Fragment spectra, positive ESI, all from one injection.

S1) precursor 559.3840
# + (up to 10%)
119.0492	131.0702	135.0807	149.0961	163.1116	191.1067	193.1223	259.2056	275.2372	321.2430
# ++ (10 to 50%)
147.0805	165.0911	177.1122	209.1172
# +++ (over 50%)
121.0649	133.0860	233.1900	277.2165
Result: Level 3: related to the [M+H]+ ion of Nonoxynol-9, CCCCCCCCCc1ccc(OCCOCCOCCOCCOCCOCCOCCOCCOCCO)cc1, with -C3H6O (-58.0419 Da). Ion C30H55O9+, neutral C30H54O9. The formula is firmer than the structure. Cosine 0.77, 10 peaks. Retention time: 14.3 min.
Fragment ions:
- 121.0649 C8H9O+
- 133.0860 C6H13O3+
- 147.0805 C10H11O+
- 165.0911 C10H13O2+
- 177.1122 C8H17O4+
- 209.1172 C12H17O3+
- 233.1900 C16H25O+
- 277.2165 C18H29O2+

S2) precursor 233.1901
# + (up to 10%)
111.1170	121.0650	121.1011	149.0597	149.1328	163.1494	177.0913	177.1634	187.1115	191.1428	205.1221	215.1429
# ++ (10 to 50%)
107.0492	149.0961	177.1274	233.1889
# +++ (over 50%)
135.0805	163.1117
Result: The ion is C16H25O+. (p = 1.00). Retention time: 15.2 min.
Fragment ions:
- 107.0492 C7H7O+
- 135.0805 C9H11O+ loss of C7H14
- 149.0961 C10H13O+ loss of C6H12
- 163.1117 C11H15O+ loss of C5H10
- 177.1274 C12H17O+ loss of C4H8
- 233.1889 C16H25O+ (precursor)
Candidates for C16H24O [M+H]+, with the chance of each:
- 6-ethoxy-1,1,4,4-tetramethyl-2,3-dihydronaphthalene, CCOc1ccc2c(c1)C(C)(C)CCC2(C)C, p=0.06
- 3-ethyl-5,5,8,8-tetramethyl-6,7-dihydronaphthalen-2-ol, CCc1cc2c(cc1O)C(C)(C)CCC2(C)C, p=0.05
- not listed, p=0.89

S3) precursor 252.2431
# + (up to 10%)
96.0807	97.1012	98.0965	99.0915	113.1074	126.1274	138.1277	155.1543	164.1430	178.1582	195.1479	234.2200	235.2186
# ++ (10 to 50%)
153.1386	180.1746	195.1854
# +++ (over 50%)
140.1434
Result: Likely formula C15H29N3 ([M+H]+, ion C15H30N3+). (p = 0.98). Retention time: 15.9 min.
Fragment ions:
- 98.0965 C6H12N+
- 138.1277 C9H16N+
- 140.1434 C9H18N+
- 153.1386 C9H17N2+ loss of C6H13N
- 155.1543 C9H19N2+ loss of C6H11N
- 180.1746 C12H22N+ loss of C3H8N2
- 195.1854 C12H23N2+ loss of C3H7N

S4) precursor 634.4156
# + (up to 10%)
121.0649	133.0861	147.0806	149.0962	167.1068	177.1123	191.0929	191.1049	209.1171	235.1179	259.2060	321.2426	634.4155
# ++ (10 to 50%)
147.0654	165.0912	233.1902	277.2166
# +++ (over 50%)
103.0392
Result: Likely formula C32H56O11 ([M+NH4]+, ion C32H60NO11+). (p = 0.92). Retention time: 16.0 min.
Fragment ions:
- 103.0392 C4H7O3+
- 121.0649 C8H9O+
- 133.0861 C6H13O3+
- 147.0654 C6H11O4+
- 147.0806 C10H11O+
- 165.0912 C10H13O2+
- 209.1171 C12H17O3+
- 233.1902 C16H25O+
- 235.1179 C10H19O6+
- 277.2166 C18H29O2+
- 634.4155 C32H60NO11+ (precursor)
Candidates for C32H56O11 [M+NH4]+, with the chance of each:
- CC(C)(C)CC(C)(C)c1ccc(OCCOCCOCCOCCOCCOCCOCCOCCOCC(=O)O)cc1 (in silico), p=0.16
- CCCCCCCCc1ccc(OCCOCCOCCOCCOCCOCCOCCOCCOCC(=O)O)cc1, p=0.07
- CCCCCCCCc1ccccc1OCCOCCOCCOCCOCCOCCOCCOCCOCC(=O)O, p=0.04
- not listed, p=0.73

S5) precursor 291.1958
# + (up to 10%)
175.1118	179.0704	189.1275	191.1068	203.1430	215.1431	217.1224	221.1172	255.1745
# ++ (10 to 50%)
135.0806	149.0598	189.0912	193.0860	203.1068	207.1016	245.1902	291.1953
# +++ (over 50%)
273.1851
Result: Likely formula C18H26O3 ([M+H]+, ion C18H27O3+). (p = 0.89). Retention time: 15.4 min.
Fragment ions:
- 135.0806 C9H11O+
- 149.0598 C9H9O2+
- 175.1118 C12H15O+
- 179.0704 C10H11O3+
- 189.0912 C12H13O2+
- 189.1275 C13H17O+
- 191.1068 C12H15O2+
- 193.0860 C11H13O3+ loss of C7H14
- 203.1068 C13H15O2+ loss of C5H12O
- 203.1430 C14H19O+ loss of C4H8O2
- 207.1016 C12H15O3+ loss of C6H12
- 215.1431 C15H19O+ loss of C3H8O2
- 217.1224 C14H17O2+ loss of C4H10O
- 221.1172 C13H17O3+ loss of C5H10
- 245.1902 C17H25O+ loss of CH2O2
- 255.1745 C18H23O+ loss of 2 H2O
- 273.1851 C18H25O2+ loss of H2O
- 291.1953 C18H27O3+ (precursor)

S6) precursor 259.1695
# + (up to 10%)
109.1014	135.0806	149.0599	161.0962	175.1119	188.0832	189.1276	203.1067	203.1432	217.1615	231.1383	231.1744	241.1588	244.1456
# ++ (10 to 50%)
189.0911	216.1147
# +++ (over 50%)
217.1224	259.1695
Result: The ion is C17H23O2+. (p = 1.00). Retention time: 14.2 min.
Fragment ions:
- 109.1014 C8H13+
- 161.0962 C11H13O+ loss of C6H10O
- 175.1119 C12H15O+ loss of C5H8O
- 189.0911 C12H13O2+ loss of C5H10
- 189.1276 C13H17O+ loss of C4H6O
- 203.1067 C13H15O2+ loss of C4H8
- 203.1432 C14H19O+ loss of C3H4O
- 216.1147 C14H16O2+•
- 217.1224 C14H17O2+ loss of C3H6
- 231.1383 C15H19O2+ loss of C2H4
- 231.1744 C16H23O+ loss of CO
- 259.1695 C17H23O2+ (precursor)

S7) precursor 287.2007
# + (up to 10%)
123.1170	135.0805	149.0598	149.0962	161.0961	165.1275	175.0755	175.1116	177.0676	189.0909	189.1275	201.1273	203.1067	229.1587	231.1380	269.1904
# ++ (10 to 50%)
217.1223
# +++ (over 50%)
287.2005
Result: The ion is C19H27O2+. (p = 0.93). Retention time: 15.3 min.
Fragment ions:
- 123.1170 C9H15+
- 135.0805 C9H11O+
- 149.0598 C9H9O2+
- 149.0962 C10H13O+
- 161.0961 C11H13O+
- 165.1275 C11H17O+
- 175.0755 C11H11O2+
- 175.1116 C12H15O+
- 189.0909 C12H13O2+ loss of C7H14
- 189.1275 C13H17O+ loss of C6H10O
- 201.1273 C14H17O+ loss of C5H10O
- 203.1067 C13H15O2+ loss of C6H12
- 217.1223 C14H17O2+ loss of C5H10
- 229.1587 C16H21O+ loss of C3H6O
- 231.1380 C15H19O2+ loss of C4H8
- 269.1904 C19H25O+ loss of H2O
- 287.2005 C19H27O2+ (precursor)

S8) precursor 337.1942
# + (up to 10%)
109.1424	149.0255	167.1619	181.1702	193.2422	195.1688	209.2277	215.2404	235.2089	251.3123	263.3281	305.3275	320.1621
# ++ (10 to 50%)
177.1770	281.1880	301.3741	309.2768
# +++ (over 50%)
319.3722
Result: Unassigned. Retention time: 14.6 min.

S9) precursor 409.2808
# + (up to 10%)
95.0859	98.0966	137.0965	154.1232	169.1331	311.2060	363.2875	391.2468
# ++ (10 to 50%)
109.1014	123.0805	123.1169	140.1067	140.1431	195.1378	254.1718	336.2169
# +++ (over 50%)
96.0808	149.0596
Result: The ion is C21H37N4O4+. Another ion of the same compound would help confirm this. (p = 0.93). Retention time: 11.4 min.
Fragment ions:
- 95.0859 C7H11+
- 96.0808 C6H10N+
- 98.0966 C6H12N+
- 109.1014 C8H13+
- 123.0805 C8H11O+
- 123.1169 C9H15+
- 137.0965 C9H13O+
- 140.1067 C8H14NO+
- 140.1431 C9H18N+
- 149.0596 C9H9O2+
- 154.1232 C9H16NO+
- 169.1331 C9H17N2O+
- 195.1378 C12H19O2+
- 311.2060 C15H27N4O3+ loss of C6H10O
- 336.2169 C19H30NO4+ loss of C2H7N3

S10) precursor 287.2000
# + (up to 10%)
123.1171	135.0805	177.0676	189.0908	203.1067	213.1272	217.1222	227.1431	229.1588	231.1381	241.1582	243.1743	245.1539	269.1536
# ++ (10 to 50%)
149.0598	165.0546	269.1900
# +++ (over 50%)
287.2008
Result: Likely formula C19H26O2 ([M+H]+, ion C19H27O2+). (p = 0.92). Retention time: 12.1 min.
Fragment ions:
- 123.1171 C9H15+
- 135.0805 C9H11O+
- 149.0598 C9H9O2+
- 189.0908 C12H13O2+ loss of C7H14
- 203.1067 C13H15O2+ loss of C6H12
- 213.1272 C15H17O+ loss of C4H10O
- 217.1222 C14H17O2+ loss of C5H10
- 227.1431 C16H19O+ loss of C3H8O
- 229.1588 C16H21O+ loss of C3H6O
- 231.1381 C15H19O2+ loss of C4H8
- 241.1582 C17H21O+ loss of C2H6O
- 243.1743 C17H23O+ loss of C2H4O
- 245.1539 C16H21O2+ loss of C3H6
- 269.1900 C19H25O+ loss of H2O
- 287.2008 C19H27O2+ (precursor)

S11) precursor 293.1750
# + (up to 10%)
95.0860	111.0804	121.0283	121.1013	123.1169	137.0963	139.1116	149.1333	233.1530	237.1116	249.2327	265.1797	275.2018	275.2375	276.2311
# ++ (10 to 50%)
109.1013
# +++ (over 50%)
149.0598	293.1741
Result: The ion is C17H25O4+. (p = 1.00). Retention time: 12.9 min.
Fragment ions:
- 109.1013 C8H13+
- 121.0283 C7H5O2+
- 137.0963 C9H13O+
- 149.0598 C9H9O2+
- 233.1530 C15H21O2+ loss of C2H4O2
- 265.1797 C16H25O3+ loss of CO
- 293.1741 C17H25O4+ (precursor)

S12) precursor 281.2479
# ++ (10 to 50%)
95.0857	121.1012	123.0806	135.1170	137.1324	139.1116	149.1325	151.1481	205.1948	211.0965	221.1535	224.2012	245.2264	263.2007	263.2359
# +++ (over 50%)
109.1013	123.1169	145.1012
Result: The ion is C18H33O2+. (p = 0.94). Retention time: 12.4 min.
Fragment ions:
- 95.0857 C7H11+
- 109.1013 C8H13+
- 121.1012 C9H13+
- 123.0806 C8H11O+
- 123.1169 C9H15+
- 135.1170 C10H15+
- 137.1324 C10H17+
- 139.1116 C9H15O+
- 145.1012 C11H13+
- 149.1325 C11H17+
- 151.1481 C11H19+
- 205.1948 C15H25+ loss of C3H8O2
- 245.2264 C18H29+ loss of 2 H2O
- 263.2359 C18H31O+ loss of H2O

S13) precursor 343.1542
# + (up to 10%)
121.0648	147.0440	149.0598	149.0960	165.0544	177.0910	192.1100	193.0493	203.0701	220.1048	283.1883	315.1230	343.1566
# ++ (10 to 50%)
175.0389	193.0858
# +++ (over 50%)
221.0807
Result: Likely formula C20H22O5 ([M+H]+, ion C20H23O5+). (p = 0.96). Retention time: 11.3 min.
Fragment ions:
- 121.0648 C8H9O+
- 149.0960 C10H13O+
- 175.0389 C10H7O3+
- 193.0493 C10H9O4+
- 193.0858 C11H13O3+
- 221.0807 C12H13O4+
- 343.1566 C20H23O5+ (precursor)

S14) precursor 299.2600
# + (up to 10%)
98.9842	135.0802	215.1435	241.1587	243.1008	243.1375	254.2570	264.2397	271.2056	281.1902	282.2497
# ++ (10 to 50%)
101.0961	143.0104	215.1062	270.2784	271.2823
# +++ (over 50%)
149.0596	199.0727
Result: No confident match or formula. Retention time: 15.3 min.

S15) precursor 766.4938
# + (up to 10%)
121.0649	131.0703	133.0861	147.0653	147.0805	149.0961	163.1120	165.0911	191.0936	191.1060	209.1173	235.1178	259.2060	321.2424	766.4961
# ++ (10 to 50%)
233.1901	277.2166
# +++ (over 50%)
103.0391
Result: Likely formula C38H68O14 ([M+NH4]+, ion C38H72NO14+). (p = 1.00). Retention time: 15.1 min.
Fragment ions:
- 103.0391 C4H7O3+
- 121.0649 C8H9O+
- 133.0861 C6H13O3+
- 147.0653 C6H11O4+
- 147.0805 C10H11O+
- 165.0911 C10H13O2+
- 233.1901 C16H25O+
- 277.2166 C18H29O2+
- 766.4961 C38H72NO14+ (precursor)
Candidates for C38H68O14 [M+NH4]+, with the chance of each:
- CCCCCCCCc1ccc(OCCOCCOCCOCCOCCOCCOCCOCCOCCOCCOCCOCC(=O)O)cc1, p=0.20
- CC(C)(C)CC(C)(C)c1ccc(OCCOCCOCCOCCOCCOCCOCCOCCOCCOCCOCCOCC(=O)O)cc1 (in silico), p=0.13
- not listed, p=0.67

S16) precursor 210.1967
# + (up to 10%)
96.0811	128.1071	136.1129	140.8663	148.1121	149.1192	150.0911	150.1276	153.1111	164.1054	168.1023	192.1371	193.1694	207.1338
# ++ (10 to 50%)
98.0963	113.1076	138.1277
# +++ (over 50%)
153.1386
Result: Likely formula C12H23N3 ([M+H]+, ion C12H24N3+). (p = 0.85). Retention time: 12.3 min.
Fragment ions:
- 98.0963 C6H12N+
- 113.1076 C6H13N2+ loss of C6H11N
- 138.1277 C9H16N+ loss of C3H8N2
- 150.1276 C10H16N+ loss of C2H8N2
- 153.1386 C9H17N2+ loss of C3H7N
- 193.1694 C12H21N2+ loss of NH3

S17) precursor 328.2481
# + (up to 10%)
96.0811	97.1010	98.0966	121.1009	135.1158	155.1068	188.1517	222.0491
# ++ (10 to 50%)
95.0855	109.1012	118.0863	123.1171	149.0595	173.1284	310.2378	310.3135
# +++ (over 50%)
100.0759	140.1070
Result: Tentative composition C18H34NO4+. (p = 0.64). Retention time: 15.1 min.
Fragment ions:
- 95.0855 C7H11+
- 96.0811 C6H10N+
- 97.1010 C7H13+
- 98.0966 C6H12N+
- 100.0759 C5H10NO+
- 109.1012 C8H13+
- 118.0863 C5H12NO2+
- 121.1009 C9H13+
- 123.1171 C9H15+
- 140.1070 C8H14NO+
- 149.0595 C9H9O2+
- 155.1068 C9H15O2+
- 310.2378 C18H32NO3+ loss of H2O

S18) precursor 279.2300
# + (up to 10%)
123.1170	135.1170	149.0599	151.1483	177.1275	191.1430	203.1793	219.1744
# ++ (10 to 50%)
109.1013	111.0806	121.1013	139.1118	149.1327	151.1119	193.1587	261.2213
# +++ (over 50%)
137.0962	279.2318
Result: The ion is C18H31O2+. (p = 1.00). Retention time: 11.1 min.
Fragment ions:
- 109.1013 C8H13+
- 111.0806 C7H11O+
- 121.1013 C9H13+
- 123.1170 C9H15+
- 135.1170 C10H15+
- 137.0962 C9H13O+
- 139.1118 C9H15O+
- 149.1327 C11H17+
- 151.1119 C10H15O+
- 151.1483 C11H19+
- 177.1275 C12H17O+
- 191.1430 C13H19O+ loss of C5H12O
- 193.1587 C13H21O+ loss of C5H10O
- 203.1793 C15H23+ loss of C3H8O2
- 219.1744 C15H23O+ loss of C3H8O
- 261.2213 C18H29O+ loss of H2O
- 279.2318 C18H31O2+ (precursor)

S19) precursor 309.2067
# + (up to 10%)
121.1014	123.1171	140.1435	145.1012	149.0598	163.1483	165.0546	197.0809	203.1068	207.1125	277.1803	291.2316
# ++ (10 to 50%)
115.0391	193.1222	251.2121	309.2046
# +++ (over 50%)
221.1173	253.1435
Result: Likely formula C18H28O4 ([M+H]+, ion C18H29O4+). (p = 0.92). Retention time: 11.9 min.
Fragment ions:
- 115.0391 C5H7O3+
- 121.1014 C9H13+
- 123.1171 C9H15+
- 145.1012 C11H13+
- 149.0598 C9H9O2+
- 163.1483 C12H19+
- 165.0546 C9H9O3+
- 193.1222 C12H17O2+
- 197.0809 C10H13O4+
- 221.1173 C13H17O3+ loss of C5H12O
- 253.1435 C14H21O4+ loss of C4H8
- 277.1803 C17H25O3+ loss of CH4O
- 309.2046 C18H29O4+ (precursor)

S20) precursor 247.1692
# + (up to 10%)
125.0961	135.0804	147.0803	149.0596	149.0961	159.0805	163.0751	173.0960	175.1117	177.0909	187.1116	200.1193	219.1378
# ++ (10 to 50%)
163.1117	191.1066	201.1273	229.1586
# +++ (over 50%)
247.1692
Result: Likely formula C16H22O2 ([M+H]+, ion C16H23O2+). (p = 0.94). Retention time: 13.8 min.
Fragment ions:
- 125.0961 C8H13O+
- 135.0804 C9H11O+
- 147.0803 C10H11O+
- 149.0596 C9H9O2+ loss of C7H14
- 149.0961 C10H13O+ loss of C6H10O
- 159.0805 C11H11O+ loss of C5H12O
- 163.0751 C10H11O2+ loss of C6H12
- 163.1117 C11H15O+ loss of C5H8O
- 173.0960 C12H13O+ loss of C4H10O
- 175.1117 C12H15O+ loss of C4H8O
- 177.0909 C11H13O2+ loss of C5H10
- 187.1116 C13H15O+ loss of C3H8O
- 191.1066 C12H15O2+ loss of C4H8
- 200.1193 C14H16O+•
- 201.1273 C14H17O+ loss of C2H6O
- 219.1378 C14H19O2+ loss of C2H4
- 229.1586 C16H21O+ loss of H2O
- 247.1692 C16H23O2+ (precursor)

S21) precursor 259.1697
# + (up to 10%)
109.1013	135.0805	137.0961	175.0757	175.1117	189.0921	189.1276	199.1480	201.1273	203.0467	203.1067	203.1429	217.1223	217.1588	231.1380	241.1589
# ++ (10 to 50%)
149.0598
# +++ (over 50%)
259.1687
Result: Tentative composition C17H23O2+. Another ion of the same compound would help confirm this. (p = 0.66). Retention time: 12.3 min.
Fragment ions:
- 109.1013 C8H13+
- 135.0805 C9H11O+
- 137.0961 C9H13O+
- 149.0598 C9H9O2+
- 175.0757 C11H11O2+ loss of C6H12
- 175.1117 C12H15O+ loss of C5H8O
- 189.0921 C12H13O2+ loss of C5H10
- 189.1276 C13H17O+ loss of C4H6O
- 199.1480 C15H19+ loss of C2H4O2
- 201.1273 C14H17O+ loss of C3H6O
- 203.1067 C13H15O2+ loss of C4H8
- 203.1429 C14H19O+ loss of C3H4O
- 217.1223 C14H17O2+ loss of C3H6
- 217.1588 C15H21O+ loss of C2H2O
- 231.1380 C15H19O2+ loss of C2H4
- 241.1589 C17H21O+ loss of H2O
- 259.1687 C17H23O2+ (precursor)

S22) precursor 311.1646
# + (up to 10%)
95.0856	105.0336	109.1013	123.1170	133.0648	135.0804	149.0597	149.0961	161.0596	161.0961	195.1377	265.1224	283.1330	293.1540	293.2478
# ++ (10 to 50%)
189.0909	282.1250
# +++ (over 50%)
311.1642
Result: The ion is C20H23O3+. (p = 1.00). Retention time: 12.7 min.
Fragment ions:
- 95.0856 C7H11+
- 105.0336 C7H5O+
- 109.1013 C8H13+
- 123.1170 C9H15+
- 133.0648 C9H9O+
- 135.0804 C9H11O+
- 149.0597 C9H9O2+
- 149.0961 C10H13O+
- 161.0596 C10H9O2+
- 161.0961 C11H13O+
- 189.0909 C12H13O2+
- 195.1377 C12H19O2+
- 265.1224 C18H17O2+ loss of C2H6O
- 282.1250 C18H18O3+•
- 283.1330 C18H19O3+ loss of C2H4
- 293.1540 C20H21O2+ loss of H2O
- 311.1642 C20H23O3+ (precursor)

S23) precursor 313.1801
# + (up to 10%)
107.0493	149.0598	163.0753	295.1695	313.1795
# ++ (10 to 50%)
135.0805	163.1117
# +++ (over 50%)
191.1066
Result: The ion is C20H25O3+. (p = 1.00). Retention time: 14.6 min.
Fragment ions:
- 107.0493 C7H7O+
- 135.0805 C9H11O+
- 149.0598 C9H9O2+
- 163.0753 C10H11O2+
- 163.1117 C11H15O+
- 191.1066 C12H15O2+
- 295.1695 C20H23O2+ loss of H2O
- 313.1795 C20H25O3+ (precursor)

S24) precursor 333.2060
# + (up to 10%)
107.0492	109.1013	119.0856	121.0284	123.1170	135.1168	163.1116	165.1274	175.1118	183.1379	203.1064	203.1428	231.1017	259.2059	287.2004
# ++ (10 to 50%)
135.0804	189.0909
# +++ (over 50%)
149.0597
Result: The ion is C20H29O4+. (p = 0.99). Retention time: 15.0 min.
Fragment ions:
- 121.0284 C7H5O2+
- 123.1170 C9H15+
- 135.0804 C9H11O+
- 149.0597 C9H9O2+
- 163.1116 C11H15O+
- 183.1379 C11H19O2+
- 189.0909 C12H13O2+

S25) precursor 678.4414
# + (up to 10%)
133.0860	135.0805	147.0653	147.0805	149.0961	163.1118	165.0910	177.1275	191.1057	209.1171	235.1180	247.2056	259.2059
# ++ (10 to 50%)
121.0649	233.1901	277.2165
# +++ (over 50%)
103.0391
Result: Likely formula C34H60O12 ([M+NH4]+, ion C34H64NO12+). (p = 0.99). Retention time: 15.7 min.
Fragment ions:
- 103.0391 C4H7O3+
- 121.0649 C8H9O+
- 147.0653 C6H11O4+
- 147.0805 C10H11O+
- 165.0910 C10H13O2+
- 233.1901 C16H25O+
- 277.2165 C18H29O2+
Candidates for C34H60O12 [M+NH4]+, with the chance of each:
- CC(C)(C)CC(C)(C)c1ccc(OCCOCCOCCOCCOCCOCCOCCOCCOCCOCC(=O)O)cc1 (in silico), p=0.14
- CCCCCCCCc1ccc(OCCOCCOCCOCCOCCOCCOCCOCCOCCOCC(=O)O)cc1, p=0.14
- not listed, p=0.72

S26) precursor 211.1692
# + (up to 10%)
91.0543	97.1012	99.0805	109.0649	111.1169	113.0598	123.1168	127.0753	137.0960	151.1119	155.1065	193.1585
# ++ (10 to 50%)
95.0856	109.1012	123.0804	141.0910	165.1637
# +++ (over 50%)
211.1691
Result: Likely formula C13H22O2 ([M+H]+, ion C13H23O2+). (p = 0.98). Retention time: 11.2 min.
Fragment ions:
- 91.0543 C7H7+
- 95.0856 C7H11+
- 97.1012 C7H13+
- 99.0805 C6H11O+
- 109.0649 C7H9O+
- 109.1012 C8H13+
- 111.1169 C8H15+
- 113.0598 C6H9O2+ loss of C7H14
- 123.0804 C8H11O+ loss of C5H12O
- 123.1168 C9H15+ loss of C4H8O2
- 127.0753 C7H11O2+ loss of C6H12
- 137.0960 C9H13O+ loss of C4H10O
- 141.0910 C8H13O2+ loss of C5H10
- 151.1119 C10H15O+ loss of C3H8O
- 155.1065 C9H15O2+ loss of C4H8
- 165.1637 C12H21+ loss of CH2O2
- 193.1585 C13H21O+ loss of H2O
- 211.1691 C13H23O2+ (precursor)
Candidates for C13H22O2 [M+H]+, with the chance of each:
- 2-heptyl-3,4-dimethyl-2H-furan-5-one, CCCCCCCC1OC(=O)C(C)=C1C, p=0.17
- 5-methyl-3-(5-methylheptyl)furan-2(5H)-one, CCC(C)CCCCC1=CC(C)OC1=O, p=0.04
- 3-nonylideneoxolan-2-one, CCCCCCCCC=C1CCOC1=O, p=0.03
- not listed, p=0.76

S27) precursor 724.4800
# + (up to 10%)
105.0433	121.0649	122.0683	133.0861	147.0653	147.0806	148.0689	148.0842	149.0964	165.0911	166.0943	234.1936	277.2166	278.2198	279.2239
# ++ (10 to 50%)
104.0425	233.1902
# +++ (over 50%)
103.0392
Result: The ion is C34H71NNaO13+. Another ion of the same compound would help confirm this. (p = 0.93). Retention time: 15.5 min.
Fragment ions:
- 103.0392 C4H7O3+
- 121.0649 C8H9O+
- 147.0653 C6H11O4+
- 147.0806 C10H11O+
- 165.0911 C10H13O2+
- 233.1902 C16H25O+
- 277.2166 C18H29O2+

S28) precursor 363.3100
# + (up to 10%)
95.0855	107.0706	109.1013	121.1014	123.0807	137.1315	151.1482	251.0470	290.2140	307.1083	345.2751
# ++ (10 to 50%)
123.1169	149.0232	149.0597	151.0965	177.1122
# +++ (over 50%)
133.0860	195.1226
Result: Tentative: 3,6,9,12-Tetraoxatetracosan-1-ol (C20H42O5, [M+H]+), C(CCCCCC)CCCCCOCCOCCOCCOCCO, or a close isomer. Branching and double-bond position are not determined by this spectrum. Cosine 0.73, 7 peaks. Retention time: 12.4 min.
Fragment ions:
- 151.0965 C6H15O4+
- 195.1226 C8H19O5+

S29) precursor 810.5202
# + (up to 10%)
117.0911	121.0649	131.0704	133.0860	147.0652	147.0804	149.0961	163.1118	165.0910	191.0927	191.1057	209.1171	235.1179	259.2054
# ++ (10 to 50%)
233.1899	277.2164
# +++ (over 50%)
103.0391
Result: Likely formula C40H72O15 ([M+NH4]+, ion C40H76NO15+). Likely class: Benzene and substituted derivatives. (p = 0.98). Retention time: 14.9 min.
Fragment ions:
- 103.0391 C4H7O3+
- 121.0649 C8H9O+
- 133.0860 C6H13O3+
- 147.0652 C6H11O4+
- 147.0804 C10H11O+
- 165.0910 C10H13O2+
- 233.1899 C16H25O+
- 277.2164 C18H29O2+
Candidates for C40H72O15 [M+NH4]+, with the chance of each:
- CCCCCCCCc1ccc(OCCOCCOCCOCCOCCOCCOCCOCCOCCOCCOCCOCCOCC(=O)O)cc1, p=0.25
- CC(C)(C)CC(C)(C)c1ccc(OCCOCCOCCOCCOCCOCCOCCOCCOCCOCCOCCOCCOCC(=O)O)cc1 (in silico), p=0.13
- not listed, p=0.62

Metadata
Sample origin: Homo sapiens
MS platform: LTQ Orbitrap Velos
Preparation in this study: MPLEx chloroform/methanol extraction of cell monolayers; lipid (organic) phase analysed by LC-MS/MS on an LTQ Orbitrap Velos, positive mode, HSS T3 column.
Treatment: icMERS-CoV infection
Method: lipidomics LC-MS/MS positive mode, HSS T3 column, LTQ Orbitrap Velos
Time: 12 h
Material: primary human airway epithelial cells
Title: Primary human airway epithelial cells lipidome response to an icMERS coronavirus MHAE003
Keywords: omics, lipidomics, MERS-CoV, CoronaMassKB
